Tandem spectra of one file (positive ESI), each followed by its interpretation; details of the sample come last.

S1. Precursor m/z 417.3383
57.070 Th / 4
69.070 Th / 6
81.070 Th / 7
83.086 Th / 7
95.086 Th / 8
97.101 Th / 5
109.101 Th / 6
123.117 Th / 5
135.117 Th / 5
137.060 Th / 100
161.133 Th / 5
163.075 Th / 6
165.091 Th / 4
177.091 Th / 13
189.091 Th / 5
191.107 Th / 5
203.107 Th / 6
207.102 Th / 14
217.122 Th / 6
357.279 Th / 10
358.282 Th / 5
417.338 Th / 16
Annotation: Level 4: C27H44O3 | [M+H]+. tR 325 s.
Fragment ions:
m/z 417.338 precursor
m/z 357.279 C24H37O2+ (C3H8O lost)
m/z 217.122 C14H17O2+
m/z 207.102 C12H15O3+
m/z 203.107 C13H15O2+
m/z 191.107 C12H15O2+
m/z 189.091 C12H13O2+
m/z 177.091 C11H13O2+
m/z 165.091 C10H13O2+
m/z 163.075 C10H11O2+
m/z 161.133 C12H17+
m/z 137.060 C8H9O2+
m/z 123.117 C9H15+
m/z 109.101 C8H13+
m/z 97.101 C7H13+
m/z 95.086 C7H11+
m/z 83.086 C6H11+
m/z 81.070 C6H9+
m/z 69.070 C5H9+
m/z 57.070 C4H9+

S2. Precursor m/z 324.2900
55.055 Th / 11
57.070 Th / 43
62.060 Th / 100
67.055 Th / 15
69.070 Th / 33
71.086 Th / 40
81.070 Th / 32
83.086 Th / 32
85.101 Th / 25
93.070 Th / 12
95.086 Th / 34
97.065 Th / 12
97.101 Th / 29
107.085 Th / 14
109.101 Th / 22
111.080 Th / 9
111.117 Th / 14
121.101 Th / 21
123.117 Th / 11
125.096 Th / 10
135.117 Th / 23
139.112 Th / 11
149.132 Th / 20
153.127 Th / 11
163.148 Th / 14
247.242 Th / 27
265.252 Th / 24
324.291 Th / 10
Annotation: N-acylethanolamine; NAE 18:2; C20H37NO2; [M+H]+. tR 326 s.
Fragment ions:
m/z 324.291 precursor
m/z 265.252 C18H33O+ (C2H5NO lost)
m/z 247.242 C18H31+ (C2H7NO2 lost)
m/z 163.148 C12H19+ (C8H19NO2 lost)
m/z 153.127 C10H17O+ (C10H21NO lost)
m/z 149.132 C11H17+ (C9H21NO2 lost)
m/z 139.112 C9H15O+ (C11H23NO lost)
m/z 123.117 C9H15+
m/z 111.117 C8H15+
m/z 111.080 C7H11O+
m/z 109.101 C8H13+
m/z 107.085 C8H11+
m/z 97.101 C7H13+
m/z 97.065 C6H9O+
m/z 95.086 C7H11+
m/z 93.070 C7H9+
m/z 85.101 C6H13+
m/z 83.086 C6H11+
m/z 81.070 C6H9+
m/z 71.086 C5H11+
m/z 69.070 C5H9+
m/z 67.055 C5H7+
m/z 62.060 C2H8NO+
m/z 57.070 C4H9+
m/z 55.055 C4H7+

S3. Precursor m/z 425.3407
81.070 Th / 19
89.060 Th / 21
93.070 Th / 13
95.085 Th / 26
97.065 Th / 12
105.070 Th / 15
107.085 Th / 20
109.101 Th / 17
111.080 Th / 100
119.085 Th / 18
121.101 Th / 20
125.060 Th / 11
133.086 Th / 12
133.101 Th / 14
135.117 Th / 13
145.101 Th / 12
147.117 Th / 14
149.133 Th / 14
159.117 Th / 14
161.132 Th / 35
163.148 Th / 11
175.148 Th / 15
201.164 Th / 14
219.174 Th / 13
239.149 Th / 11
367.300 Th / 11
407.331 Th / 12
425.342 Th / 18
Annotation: Ion formula C29H45O2+; adduct and structure open. Confidence 1.00. tR 326 s.
Fragment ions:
m/z 425.342 precursor
m/z 407.331 C29H43O+ (H2O lost)
m/z 367.300 C26H39O+ (C3H6O lost)
m/z 219.174 C15H23O+
m/z 201.164 C15H21+
m/z 175.148 C13H19+
m/z 163.148 C12H19+
m/z 161.132 C12H17+
m/z 159.117 C12H15+
m/z 149.133 C11H17+
m/z 147.117 C11H15+
m/z 145.101 C11H13+
m/z 125.060 C7H9O2+
m/z 119.085 C9H11+
m/z 111.080 C7H11O+
m/z 109.101 C8H13+
m/z 107.085 C8H11+
m/z 105.070 C8H9+
m/z 97.065 C6H9O+
m/z 95.085 C7H11+
m/z 93.070 C7H9+
m/z 81.070 C6H9+

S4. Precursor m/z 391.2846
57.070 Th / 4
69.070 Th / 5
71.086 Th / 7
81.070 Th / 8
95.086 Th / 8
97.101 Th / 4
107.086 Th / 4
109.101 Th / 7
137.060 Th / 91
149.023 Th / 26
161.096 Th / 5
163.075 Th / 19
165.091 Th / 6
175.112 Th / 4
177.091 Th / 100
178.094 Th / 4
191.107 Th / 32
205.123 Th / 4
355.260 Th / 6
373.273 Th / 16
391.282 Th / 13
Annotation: Ion formula C24H39O4+; adduct and structure open. Confidence 0.99. tR 326 s.
Fragment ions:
m/z 391.282 precursor
m/z 373.273 C24H37O3+ (H2O lost)
m/z 205.123 C13H17O2+ (C11H22O2 lost)
m/z 191.107 C12H15O2+
m/z 177.091 C11H13O2+
m/z 175.112 C12H15O+
m/z 165.091 C10H13O2+
m/z 163.075 C10H11O2+
m/z 161.096 C11H13O+
m/z 149.023 C8H5O3+
m/z 137.060 C8H9O2+
m/z 109.101 C8H13+
m/z 107.086 C8H11+
m/z 97.101 C7H13+
m/z 95.086 C7H11+
m/z 81.070 C6H9+
m/z 71.086 C5H11+
m/z 69.070 C5H9+
m/z 57.070 C4H9+

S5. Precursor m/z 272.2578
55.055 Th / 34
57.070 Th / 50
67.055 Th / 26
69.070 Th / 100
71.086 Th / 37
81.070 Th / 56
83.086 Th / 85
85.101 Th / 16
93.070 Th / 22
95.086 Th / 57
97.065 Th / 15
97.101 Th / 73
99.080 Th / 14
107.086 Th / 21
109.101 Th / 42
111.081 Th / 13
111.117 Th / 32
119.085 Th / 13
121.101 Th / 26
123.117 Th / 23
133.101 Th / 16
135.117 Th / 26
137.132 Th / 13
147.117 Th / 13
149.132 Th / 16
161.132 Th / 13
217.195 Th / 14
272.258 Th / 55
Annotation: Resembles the [M+H]+ spectrum of FA 16:1 (m/z 255.2319); the precursor differs by +H3N. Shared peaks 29, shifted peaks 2. That gives C16H34NO2+. Most simply ammonia added, most simply the ammonium adduct of the same compound, position undetermined. Treat the relationship as a lead only. tR 328 s.
Fragment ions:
m/z 272.258 precursor
m/z 149.132 C11H17+ (C5H17NO2 lost)
m/z 137.132 C10H17+ (C6H17NO2 lost)
m/z 123.117 C9H15+ (C7H19NO2 lost)
m/z 111.117 C8H15+ (C8H19NO2 lost)
m/z 111.081 C7H11O+ (C9H23NO lost)
m/z 109.101 C8H13+ (C8H21NO2 lost)
m/z 107.086 C8H11+ (C8H23NO2 lost)
m/z 99.080 C6H11O+ (C10H23NO lost)
m/z 97.101 C7H13+ (C9H21NO2 lost)
m/z 97.065 C6H9O+ (C10H25NO lost)
m/z 95.086 C7H11+ (C9H23NO2 lost)
m/z 93.070 C7H9+ (C9H25NO2 lost)
m/z 85.101 C6H13+ (C10H21NO2 lost)
m/z 83.086 C6H11+ (C10H23NO2 lost)
m/z 81.070 C6H9+ (C10H25NO2 lost)
m/z 71.086 C5H11+
m/z 69.070 C5H9+
m/z 67.055 C5H7+
m/z 57.070 C4H9+
m/z 55.055 C4H7+

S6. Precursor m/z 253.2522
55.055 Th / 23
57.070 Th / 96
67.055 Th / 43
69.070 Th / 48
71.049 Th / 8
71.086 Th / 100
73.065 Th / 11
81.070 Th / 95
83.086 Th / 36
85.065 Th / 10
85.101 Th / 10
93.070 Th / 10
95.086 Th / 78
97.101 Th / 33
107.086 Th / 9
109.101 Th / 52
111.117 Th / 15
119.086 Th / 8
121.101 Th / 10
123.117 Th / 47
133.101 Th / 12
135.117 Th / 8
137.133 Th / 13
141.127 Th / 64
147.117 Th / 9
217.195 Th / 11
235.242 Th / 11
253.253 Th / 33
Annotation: Ion formula C17H33O+; adduct and structure open. Confidence 0.98. tR 328 s.
Fragment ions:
m/z 253.253 precursor
m/z 235.242 C17H31+ (H2O lost)
m/z 141.127 C9H17O+ (C8H16 lost)
m/z 137.133 C10H17+ (C7H16O lost)
m/z 123.117 C9H15+ (C8H18O lost)
m/z 111.117 C8H15+ (C9H18O lost)
m/z 109.101 C8H13+ (C9H20O lost)
m/z 107.086 C8H11+ (C9H22O lost)
m/z 97.101 C7H13+ (C10H20O lost)
m/z 95.086 C7H11+ (C10H22O lost)
m/z 93.070 C7H9+ (C10H24O lost)
m/z 85.101 C6H13+ (C11H20O lost)
m/z 85.065 C5H9O+ (C12H24 lost)
m/z 83.086 C6H11+ (C11H22O lost)
m/z 81.070 C6H9+ (C11H24O lost)
m/z 73.065 C4H9O+ (C13H24 lost)
m/z 71.086 C5H11+ (C12H22O lost)
m/z 71.049 C4H7O+ (C13H26 lost)
m/z 69.070 C5H9+ (C12H24O lost)
m/z 67.055 C5H7+ (C12H26O lost)
m/z 57.070 C4H9+ (C13H24O lost)
m/z 55.055 C4H7+ (C13H26O lost)

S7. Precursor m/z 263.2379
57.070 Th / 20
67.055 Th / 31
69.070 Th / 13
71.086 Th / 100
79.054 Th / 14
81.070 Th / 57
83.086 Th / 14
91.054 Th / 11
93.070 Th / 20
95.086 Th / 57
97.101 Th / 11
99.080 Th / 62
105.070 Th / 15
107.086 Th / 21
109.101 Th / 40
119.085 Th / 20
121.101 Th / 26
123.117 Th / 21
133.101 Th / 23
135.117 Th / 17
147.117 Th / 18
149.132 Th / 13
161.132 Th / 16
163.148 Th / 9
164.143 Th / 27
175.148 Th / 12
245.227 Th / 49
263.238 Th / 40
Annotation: Ion formula C18H31O+; adduct and structure open. Confidence 1.00. tR 329 s.
Fragment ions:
m/z 263.238 precursor
m/z 245.227 C18H29+ (H2O lost)
m/z 175.148 C13H19+ (C5H12O lost)
m/z 163.148 C12H19+ (C6H12O lost)
m/z 161.132 C12H17+ (C6H14O lost)
m/z 149.132 C11H17+ (C7H14O lost)
m/z 147.117 C11H15+ (C7H16O lost)
m/z 123.117 C9H15+ (C9H16O lost)
m/z 119.085 C9H11+ (C9H20O lost)
m/z 109.101 C8H13+ (C10H18O lost)
m/z 107.086 C8H11+ (C10H20O lost)
m/z 105.070 C8H9+ (C10H22O lost)
m/z 99.080 C6H11O+ (C12H20 lost)
m/z 97.101 C7H13+ (C11H18O lost)
m/z 95.086 C7H11+ (C11H20O lost)
m/z 93.070 C7H9+ (C11H22O lost)
m/z 91.054 C7H7+ (C11H24O lost)
m/z 83.086 C6H11+ (C12H20O lost)
m/z 81.070 C6H9+ (C12H22O lost)
m/z 79.054 C6H7+ (C12H24O lost)
m/z 71.086 C5H11+ (C13H20O lost)
m/z 69.070 C5H9+ (C13H22O lost)
m/z 67.055 C5H7+ (C13H24O lost)
m/z 57.070 C4H9+

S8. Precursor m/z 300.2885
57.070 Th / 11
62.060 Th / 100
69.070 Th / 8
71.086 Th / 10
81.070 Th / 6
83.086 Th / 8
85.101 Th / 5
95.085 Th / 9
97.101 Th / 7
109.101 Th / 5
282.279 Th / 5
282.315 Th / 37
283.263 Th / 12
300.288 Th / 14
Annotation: Level 2: Palmitoylethanolamide | C18H37NO2 | [M+H]+ | CCCCCCCCCCCCCCCC(=O)NCCO Branching and double-bond position are not determined by this spectrum. Belongs to Organic acids and derivatives / Carboximidic acids and derivatives. tR 332 s.
Fragment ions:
m/z 300.288 precursor
m/z 283.263 C18H35O2+ (NH3 lost)
m/z 282.279 C18H36NO+ (H2O lost)
m/z 109.101 C8H13+ (C10H25NO2 lost)
m/z 97.101 C7H13+
m/z 95.085 C7H11+
m/z 85.101 C6H13+
m/z 83.086 C6H11+
m/z 81.070 C6H9+
m/z 71.086 C5H11+
m/z 69.070 C5H9+
m/z 62.060 C2H8NO+
m/z 57.070 C4H9+

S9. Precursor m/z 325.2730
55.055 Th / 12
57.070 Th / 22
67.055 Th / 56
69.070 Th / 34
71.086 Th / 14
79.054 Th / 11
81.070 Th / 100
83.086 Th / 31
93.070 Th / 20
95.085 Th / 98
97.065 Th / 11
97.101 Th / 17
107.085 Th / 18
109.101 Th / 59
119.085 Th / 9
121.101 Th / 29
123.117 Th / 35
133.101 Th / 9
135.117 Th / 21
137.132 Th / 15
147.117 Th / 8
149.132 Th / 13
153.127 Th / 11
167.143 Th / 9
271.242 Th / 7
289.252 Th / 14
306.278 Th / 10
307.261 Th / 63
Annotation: Ion formula C20H37O3+; adduct and structure open. Confidence 1.00. tR 333 s.
Fragment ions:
m/z 289.252 C20H33O+ (2 H2O lost)
m/z 271.242 C20H31+ (3 H2O lost)
m/z 167.143 C11H19O+ (C9H18O2 lost)
m/z 153.127 C10H17O+ (C10H20O2 lost)
m/z 149.132 C11H17+ (C9H20O3 lost)
m/z 147.117 C11H15+ (C9H22O3 lost)
m/z 137.132 C10H17+ (C10H20O3 lost)
m/z 123.117 C9H15+
m/z 119.085 C9H11+
m/z 109.101 C8H13+
m/z 107.085 C8H11+
m/z 97.101 C7H13+
m/z 97.065 C6H9O+
m/z 95.085 C7H11+
m/z 93.070 C7H9+
m/z 83.086 C6H11+
m/z 81.070 C6H9+
m/z 79.054 C6H7+
m/z 71.086 C5H11+
m/z 69.070 C5H9+
m/z 67.055 C5H7+
m/z 57.070 C4H9+
m/z 55.055 C4H7+

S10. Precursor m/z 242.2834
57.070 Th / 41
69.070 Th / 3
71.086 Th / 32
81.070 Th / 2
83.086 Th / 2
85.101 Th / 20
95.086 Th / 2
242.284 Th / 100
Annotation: Ion formula C16H36N+; adduct and structure open. Likely class: Organonitrogen compounds. Confidence 1.00. tR 333 s.
Fragment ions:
m/z 242.284 precursor
m/z 85.101 C6H13+ (C10H23N lost)
m/z 83.086 C6H11+ (C10H25N lost)
m/z 71.086 C5H11+ (C11H25N lost)
m/z 69.070 C5H9+ (C11H27N lost)
m/z 57.070 C4H9+ (C12H27N lost)

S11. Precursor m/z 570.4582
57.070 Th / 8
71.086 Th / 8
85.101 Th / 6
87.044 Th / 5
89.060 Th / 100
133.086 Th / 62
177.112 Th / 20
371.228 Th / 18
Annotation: C29H64NO9+; most likely C29H60O9 as [M+NH4]+. No structure assigned. Likely class: Organooxygen compounds. Confidence 0.95. tR 333 s.
Chance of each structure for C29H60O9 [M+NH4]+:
CCCCCCCCCCCC(C)OCCOCCOCCOCCOCCOCCOCCOCCO (26%)
CCCCCCCCCCCCCOCCOCCOCCOCCOCCOCCOCCOCCO (14%)
CCCCCCCCCCC(CC)OCCOCCOCCOCCOCCOCCOCCOCCO (in silico) (4%)
CCCCCCC(CCCCCC)OCCOCCOCCOCCOCCOCCOCCOCCO (in silico) (3%)
none of these (53%)
Fragment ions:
m/z 371.228 C16H35O9+ (C13H29N lost)
m/z 177.112 C8H17O4+
m/z 89.060 C4H9O2+
m/z 87.044 C4H7O2+
m/z 85.101 C6H13+
m/z 71.086 C5H11+
m/z 57.070 C4H9+

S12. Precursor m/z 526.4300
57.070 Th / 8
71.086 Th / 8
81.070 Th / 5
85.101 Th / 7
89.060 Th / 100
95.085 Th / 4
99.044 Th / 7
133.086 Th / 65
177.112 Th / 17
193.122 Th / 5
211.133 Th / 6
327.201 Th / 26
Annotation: C27H60NO8+; most likely C27H56O8 as [M+NH4]+. No structure assigned. Likely class: Organooxygen compounds. Confidence 0.95. tR 334 s.
Chance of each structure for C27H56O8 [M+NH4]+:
CCCCCCCCCCCCCOCCOCCOCCOCCOCCOCCOCCO (19%)
CCCCCCCCCCCC(C)OCCOCCOCCOCCOCCOCCOCCO (in silico) (10%)
none of these (71%)
Fragment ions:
m/z 327.201 C14H31O8+ (C13H29N lost)
m/z 211.133 C12H19O3+
m/z 193.122 C12H17O2+
m/z 99.044 C5H7O2+
m/z 95.085 C7H11+
m/z 85.101 C6H13+
m/z 81.070 C6H9+
m/z 71.086 C5H11+
m/z 57.070 C4H9+

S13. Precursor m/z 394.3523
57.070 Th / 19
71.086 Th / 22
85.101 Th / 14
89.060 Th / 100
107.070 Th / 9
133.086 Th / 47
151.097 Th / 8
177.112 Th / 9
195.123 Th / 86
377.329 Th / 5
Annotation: C21H48NO5+; most likely C21H44O5 as [M+NH4]+. No structure assigned. Likely class: Organooxygen compounds. Confidence 0.98. tR 335 s.
Chance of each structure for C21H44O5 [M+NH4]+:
2-[2-[2-(2-tridecoxyethoxy)ethoxy]ethoxy]ethanol, CCCCCCCCCCCCCOCCOCCOCCOCCO (30%)
2-[2-[2-[2-(11-methyldodecoxy)ethoxy]ethoxy]ethoxy]ethanol, CC(C)CCCCCCCCCCOCCOCCOCCOCCO (5%)
none of these (65%)
Fragment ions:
m/z 195.123 C8H19O5+ (C13H29N lost)
m/z 151.097 C6H15O4+
m/z 107.070 C4H11O3+
m/z 85.101 C6H13+
m/z 71.086 C5H11+
m/z 57.070 C4H9+

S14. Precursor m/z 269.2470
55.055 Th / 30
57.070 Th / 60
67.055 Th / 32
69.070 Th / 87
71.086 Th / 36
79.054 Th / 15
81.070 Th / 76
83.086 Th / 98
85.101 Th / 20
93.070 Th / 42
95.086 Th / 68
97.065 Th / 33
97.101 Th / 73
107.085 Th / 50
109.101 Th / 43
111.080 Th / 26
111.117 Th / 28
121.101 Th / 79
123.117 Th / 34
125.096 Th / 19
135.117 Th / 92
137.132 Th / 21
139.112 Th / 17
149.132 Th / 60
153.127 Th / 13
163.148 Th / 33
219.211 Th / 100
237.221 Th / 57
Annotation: Ion formula C17H33O2+; adduct and structure open. Likely class: Fatty Acyls. Confidence 1.00. tR 336 s.
Chance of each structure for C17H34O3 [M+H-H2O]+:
methyl 7-hydroxyhexadecanoate, CCCCCCCCCC(O)CCCCCC(=O)OC (7%)
methyl 10-hydroxyhexadecanoate, CCCCCCC(O)CCCCCCCCC(=O)OC (7%)
methyl 8-hydroxyhexadecanoate, CCCCCCCCC(O)CCCCCCC(=O)OC (6%)
methyl 6-hydroxyhexadecanoate, CCCCCCCCCCC(O)CCCCC(=O)OC (5%)
methyl 9-hydroxyhexadecanoate, CCCCCCCC(O)CCCCCCCC(=O)OC (3%)
none of these (72%)
Fragment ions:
m/z 237.221 C16H29O+ (CH4O lost)
m/z 219.211 C16H27+ (CH6O2 lost)
m/z 153.127 C10H17O+ (C7H16O lost)
m/z 139.112 C9H15O+ (C8H18O lost)
m/z 137.132 C10H17+ (C7H16O2 lost)
m/z 123.117 C9H15+ (C8H18O2 lost)
m/z 111.117 C8H15+ (C9H18O2 lost)
m/z 111.080 C7H11O+ (C10H22O lost)
m/z 109.101 C8H13+ (C9H20O2 lost)
m/z 107.085 C8H11+ (C9H22O2 lost)
m/z 97.101 C7H13+ (C10H20O2 lost)
m/z 97.065 C6H9O+ (C11H24O lost)
m/z 95.086 C7H11+ (C10H22O2 lost)
m/z 93.070 C7H9+ (C10H24O2 lost)
m/z 85.101 C6H13+ (C11H20O2 lost)
m/z 83.086 C6H11+ (C11H22O2 lost)
m/z 81.070 C6H9+ (C11H24O2 lost)
m/z 79.054 C6H7+ (C11H26O2 lost)
m/z 71.086 C5H11+ (C12H22O2 lost)
m/z 69.070 C5H9+
m/z 67.055 C5H7+
m/z 57.070 C4H9+
m/z 55.055 C4H7+

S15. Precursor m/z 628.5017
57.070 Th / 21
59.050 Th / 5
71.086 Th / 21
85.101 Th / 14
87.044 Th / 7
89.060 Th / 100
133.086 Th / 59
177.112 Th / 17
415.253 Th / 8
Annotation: Level 3: related to the [M+NH4]+ ion of Polidocanol, CCCCCCCCCCCCOCCOCCOCCOCCOCCOCCOCCOCCOCCO, with +C2H4 (+28.0313 Da). (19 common, 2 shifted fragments) So [M+NH4]+ of C32H66O10. Suggests C2H4 more (chain two carbons longer, or two methyls). The formula is firmer than the structure. tR 340 s.
Fragment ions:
m/z 415.253 C18H39O10+
m/z 177.112 C8H17O4+
m/z 89.060 C4H9O2+
m/z 87.044 C4H7O2+
m/z 85.101 C6H13+
m/z 71.086 C5H11+
m/z 57.070 C4H9+

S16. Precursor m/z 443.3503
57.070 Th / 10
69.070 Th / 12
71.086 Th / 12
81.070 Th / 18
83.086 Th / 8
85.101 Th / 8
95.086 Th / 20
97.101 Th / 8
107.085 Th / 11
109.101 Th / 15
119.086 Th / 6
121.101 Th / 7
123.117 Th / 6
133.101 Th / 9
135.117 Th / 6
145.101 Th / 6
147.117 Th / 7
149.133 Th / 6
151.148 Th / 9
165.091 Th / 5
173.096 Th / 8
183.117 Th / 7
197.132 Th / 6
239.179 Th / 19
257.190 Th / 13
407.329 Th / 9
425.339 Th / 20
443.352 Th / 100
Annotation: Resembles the [M+H-H2O]+ spectrum of cholestan-6-oxo-3,5-diol (LMST01010126) (CC(C)CCCC(C)C1CCC2C3CC(=O)C4(O)CC(O)CCC4(C)C3CCC12C, m/z 401.3414); the precursor differs by +C2H2O. 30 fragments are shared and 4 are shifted. Ion formula C29H47O3+. The formula is firmer than the structure. tR 340 s.
Fragment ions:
m/z 443.352 precursor
m/z 425.339 C29H45O2+ (H2O lost)
m/z 407.329 C29H43O+ (2 H2O lost)
m/z 257.190 C18H25O+ (C11H22O2 lost)
m/z 173.096 C12H13O+
m/z 149.133 C11H17+
m/z 147.117 C11H15+
m/z 145.101 C11H13+
m/z 123.117 C9H15+
m/z 119.086 C9H11+
m/z 109.101 C8H13+
m/z 107.085 C8H11+
m/z 97.101 C7H13+
m/z 95.086 C7H11+
m/z 83.086 C6H11+
m/z 81.070 C6H9+
m/z 71.086 C5H11+
m/z 69.070 C5H9+
m/z 57.070 C4H9+

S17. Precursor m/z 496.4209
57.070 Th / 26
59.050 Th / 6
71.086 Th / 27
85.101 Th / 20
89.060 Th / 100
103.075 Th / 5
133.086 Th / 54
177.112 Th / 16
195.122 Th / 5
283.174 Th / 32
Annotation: C26H58NO7+; most likely C26H54O7 as [M+NH4]+. No structure assigned. Likely class: Organooxygen compounds. Confidence 0.97. tR 341 s.
Chance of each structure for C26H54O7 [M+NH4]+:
3,6,9,12,15,18-Hexaoxadotriacontan-1-ol, CCCCCCCCCCCCCCOCCOCCOCCOCCOCCOCCO (57%)
none of these (43%)
Fragment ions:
m/z 283.174 C12H27O7+
m/z 195.122 C8H19O5+
m/z 103.075 C5H11O2+
m/z 85.101 C6H13+
m/z 71.086 C5H11+
m/z 59.050 C3H7O+
m/z 57.070 C4H9+

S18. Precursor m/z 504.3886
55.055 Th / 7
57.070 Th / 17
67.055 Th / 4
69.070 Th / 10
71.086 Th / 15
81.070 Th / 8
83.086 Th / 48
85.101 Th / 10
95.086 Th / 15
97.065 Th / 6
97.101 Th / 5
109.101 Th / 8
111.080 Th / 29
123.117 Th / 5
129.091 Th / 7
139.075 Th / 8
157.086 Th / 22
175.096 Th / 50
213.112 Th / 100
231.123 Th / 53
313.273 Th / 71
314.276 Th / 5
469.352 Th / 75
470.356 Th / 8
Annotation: C27H54NO7+; most likely C27H50O7 as [M+NH4]+. No structure assigned. Likely class: Glycerolipids. Confidence 0.99. tR 344 s.
Fragment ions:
m/z 469.352 C27H49O6+ (H2O + NH3 lost)
m/z 313.273 C19H37O3+ (C8H17NO4 lost)
m/z 231.123 C11H19O5+
m/z 213.112 C11H17O4+
m/z 175.096 C8H15O4+
m/z 157.086 C8H13O3+
m/z 139.075 C8H11O2+
m/z 129.091 C7H13O2+
m/z 123.117 C9H15+
m/z 111.080 C7H11O+
m/z 109.101 C8H13+
m/z 97.101 C7H13+
m/z 97.065 C6H9O+
m/z 95.086 C7H11+
m/z 85.101 C6H13+
m/z 83.086 C6H11+
m/z 81.070 C6H9+
m/z 71.086 C5H11+
m/z 69.070 C5H9+
m/z 67.055 C5H7+
m/z 57.070 C4H9+
m/z 55.055 C4H7+

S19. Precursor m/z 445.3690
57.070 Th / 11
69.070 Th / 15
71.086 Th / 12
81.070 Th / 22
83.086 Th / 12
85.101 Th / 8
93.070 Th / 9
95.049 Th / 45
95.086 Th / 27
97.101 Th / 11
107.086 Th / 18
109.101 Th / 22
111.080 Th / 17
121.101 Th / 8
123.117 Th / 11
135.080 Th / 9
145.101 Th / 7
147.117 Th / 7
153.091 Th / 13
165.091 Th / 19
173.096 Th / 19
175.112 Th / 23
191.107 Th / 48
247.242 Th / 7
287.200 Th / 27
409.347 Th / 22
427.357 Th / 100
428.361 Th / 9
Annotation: C29H49O3+; most likely C29H48O3 as [M+H]+. No structure assigned. Likely class: Steroids and steroid derivatives. Confidence 0.96. tR 348 s.
Fragment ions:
m/z 427.357 C29H47O2+ (H2O lost)
m/z 409.347 C29H45O+ (2 H2O lost)
m/z 287.200 C19H27O2+ (C10H22O lost)
m/z 247.242 C18H31+ (C11H18O3 lost)
m/z 191.107 C12H15O2+
m/z 175.112 C12H15O+
m/z 173.096 C12H13O+
m/z 165.091 C10H13O2+
m/z 153.091 C9H13O2+
m/z 147.117 C11H15+
m/z 145.101 C11H13+
m/z 135.080 C9H11O+
m/z 123.117 C9H15+
m/z 111.080 C7H11O+
m/z 109.101 C8H13+
m/z 107.086 C8H11+
m/z 97.101 C7H13+
m/z 95.086 C7H11+
m/z 95.049 C6H7O+
m/z 93.070 C7H9+
m/z 85.101 C6H13+
m/z 83.086 C6H11+
m/z 81.070 C6H9+
m/z 71.086 C5H11+
m/z 69.070 C5H9+
m/z 57.070 C4H9+

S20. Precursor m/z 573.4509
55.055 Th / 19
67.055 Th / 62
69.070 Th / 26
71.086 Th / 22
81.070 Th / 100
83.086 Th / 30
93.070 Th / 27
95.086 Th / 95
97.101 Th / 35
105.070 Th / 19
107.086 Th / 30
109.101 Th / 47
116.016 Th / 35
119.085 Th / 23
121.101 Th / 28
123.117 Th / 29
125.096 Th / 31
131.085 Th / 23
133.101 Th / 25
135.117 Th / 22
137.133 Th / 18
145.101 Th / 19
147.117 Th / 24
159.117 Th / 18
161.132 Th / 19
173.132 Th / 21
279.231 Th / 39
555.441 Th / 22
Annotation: Unknown. tR 351 s.

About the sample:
Organism or sample type: Homo sapiens
Acquired on: Q Exactive
Clinical group: healthy
Extract: ethanol-water (9:1)
Material: feces
Method: C18 positive ESI, Q Exactive
Project: Amerindians UrbanizationGradient
